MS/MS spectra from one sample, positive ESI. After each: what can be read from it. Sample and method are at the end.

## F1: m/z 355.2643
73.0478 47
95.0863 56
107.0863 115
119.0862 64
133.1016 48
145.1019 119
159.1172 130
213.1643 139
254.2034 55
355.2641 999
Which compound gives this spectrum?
Likely formula C24H38O4 ([M+H-2H2O]+, ion C24H35O2+). Class: Steroids and steroid derivatives. Eluted at 888 s.
Possible structures for C24H38O4 [M+H-2H2O]+ (probability): Apocholic acid, CC(CCC(=O)O)C1CCC2=C3CCC4CC(O)CCC4(C)C3CC(O)C21C: 0.30; CC(CCC(=O)O)C1CCC2C3C(O)CC4CCC=CC4(C)C3CC(O)C12C: 0.09; none of these: 0.61
Annotated peaks: m/z 95.0863 C7H11+; m/z 107.0863 C8H11+; m/z 119.0862 C9H11+; m/z 133.1016 C10H13+; m/z 145.1019 C11H13+; m/z 159.1172 C12H15+; m/z 213.1643 C16H21+; m/z 254.2034 C19H26+•; m/z 355.2641 C24H35O2+ precursor

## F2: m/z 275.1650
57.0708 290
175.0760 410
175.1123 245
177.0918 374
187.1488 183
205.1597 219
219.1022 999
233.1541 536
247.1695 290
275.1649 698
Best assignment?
Ion formula C17H23O3+; adduct and structure open. Eluted at 882 s.
Annotated peaks: m/z 57.0708 C4H9+; m/z 175.0760 C11H11O2+; m/z 175.1123 C12H15O+; m/z 177.0918 C11H13O2+ loss of C6H10O; m/z 187.1488 C14H19+ loss of C3H4O3; m/z 205.1597 C14H21O+ loss of C3H2O2; m/z 219.1022 C13H15O3+ loss of C4H8; m/z 233.1541 C15H21O2+ loss of C2H2O; m/z 247.1695 C16H23O2+ loss of CO; m/z 275.1649 C17H23O3+ precursor

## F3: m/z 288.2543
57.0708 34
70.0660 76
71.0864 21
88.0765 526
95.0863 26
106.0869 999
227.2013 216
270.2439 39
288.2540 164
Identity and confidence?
[M+H]+, C16H33NO3, CCCCCCCCCCCC(=O)N(CCO)CCO, Lauryl diethanolamide [level 2] Branching and double-bond position are not determined by this spectrum. Belongs to Lipids and lipid-like molecules / Fatty Acyls. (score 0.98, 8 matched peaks). Eluted at 890 s.
Annotated peaks: m/z 57.0708 C4H9+; m/z 70.0660 C4H8N+; m/z 71.0864 C5H11+; m/z 88.0765 C4H10NO+; m/z 95.0863 C7H11+; m/z 106.0869 C4H12NO2+; m/z 227.2013 C14H27O2+ loss of C2H7NO; m/z 270.2439 C16H32NO2+ loss of H2O; m/z 288.2540 C16H34NO3+ precursor

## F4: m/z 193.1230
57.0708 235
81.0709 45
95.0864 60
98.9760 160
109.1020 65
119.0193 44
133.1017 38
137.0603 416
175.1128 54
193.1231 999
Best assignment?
Ion formula C12H17O2+; adduct and structure open. Possibly formed in the source. Eluted at 873 s.
Annotated peaks: m/z 57.0708 C4H9+; m/z 81.0709 C6H9+; m/z 95.0864 C7H11+ loss of C5H6O2; m/z 109.1020 C8H13+ loss of C4H4O2; m/z 133.1017 C10H13+ loss of C2H4O2; m/z 137.0603 C8H9O2+ loss of C4H8; m/z 175.1128 C12H15O+ loss of H2O; m/z 193.1231 C12H17O2+ precursor

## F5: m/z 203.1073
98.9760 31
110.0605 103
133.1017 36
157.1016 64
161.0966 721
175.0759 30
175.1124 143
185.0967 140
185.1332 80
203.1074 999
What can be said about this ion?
Ion formula C13H15O2+; adduct and structure open. Eluted at 883 s.
Annotated peaks: m/z 133.1017 C10H13+ loss of C3H2O2; m/z 157.1016 C12H13+ loss of CH2O2; m/z 161.0966 C11H13O+ loss of C2H2O; m/z 175.0759 C11H11O2+ loss of C2H4; m/z 175.1124 C12H15O+ loss of CO; m/z 185.0967 C13H13O+ loss of H2O; m/z 203.1074 C13H15O2+ precursor

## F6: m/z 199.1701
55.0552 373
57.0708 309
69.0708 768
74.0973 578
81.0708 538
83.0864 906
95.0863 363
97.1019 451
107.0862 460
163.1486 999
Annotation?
Ion formula C12H23O2+; adduct and structure open. Eluted at 875 s.
Possible structures (probability): 5-Dodecanolide, CCCCCCCC1CCCC(=O)O1 as [M+H]+: 0.30; 3-hydroxylauric acid, CCCCCCCCCC(O)CC(=O)O as [M+H-H2O]+: 0.03; none of these: 0.67
Annotated peaks: m/z 55.0552 C4H7+; m/z 57.0708 C4H9+; m/z 69.0708 C5H9+; m/z 81.0708 C6H9+; m/z 83.0864 C6H11+; m/z 95.0863 C7H11+; m/z 97.1019 C7H13+; m/z 107.0862 C8H11+ loss of C4H12O2; m/z 163.1486 C12H19+ loss of 2 H2O

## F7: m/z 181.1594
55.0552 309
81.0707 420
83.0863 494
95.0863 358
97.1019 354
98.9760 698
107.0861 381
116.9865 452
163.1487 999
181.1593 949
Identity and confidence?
Ion formula C12H21O+; adduct and structure open. Eluted at 875 s.
Annotated peaks: m/z 55.0552 C4H7+; m/z 81.0707 C6H9+; m/z 83.0863 C6H11+ loss of C6H10O; m/z 95.0863 C7H11+ loss of C5H10O; m/z 97.1019 C7H13+ loss of C5H8O; m/z 107.0861 C8H11+ loss of C4H10O; m/z 163.1487 C12H19+ loss of H2O; m/z 181.1593 C12H21O+ precursor

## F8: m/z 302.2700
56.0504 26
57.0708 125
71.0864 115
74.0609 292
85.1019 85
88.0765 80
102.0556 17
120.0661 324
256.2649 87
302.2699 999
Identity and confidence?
Likely formula C17H35NO3 ([M+H]+, ion C17H36NO3+). Class: Carboxylic acids and derivatives. Eluted at 877 s.
Annotated peaks: m/z 56.0504 C3H6N+; m/z 57.0708 C4H9+; m/z 71.0864 C5H11+; m/z 74.0609 C3H8NO+; m/z 85.1019 C6H13+; m/z 88.0765 C4H10NO+; m/z 102.0556 C4H8NO2+; m/z 120.0661 C4H10NO3+; m/z 256.2649 C16H34NO+ loss of CH2O2; m/z 302.2699 C17H36NO3+ precursor

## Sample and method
Organism or sample type: Pseudomonas putida
Acquired on: Q Exactive
Preparation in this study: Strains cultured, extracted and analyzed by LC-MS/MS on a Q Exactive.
Strain: 16YSM-E48
Study: Tiny Earth JGI strains Batch 1
MassIVE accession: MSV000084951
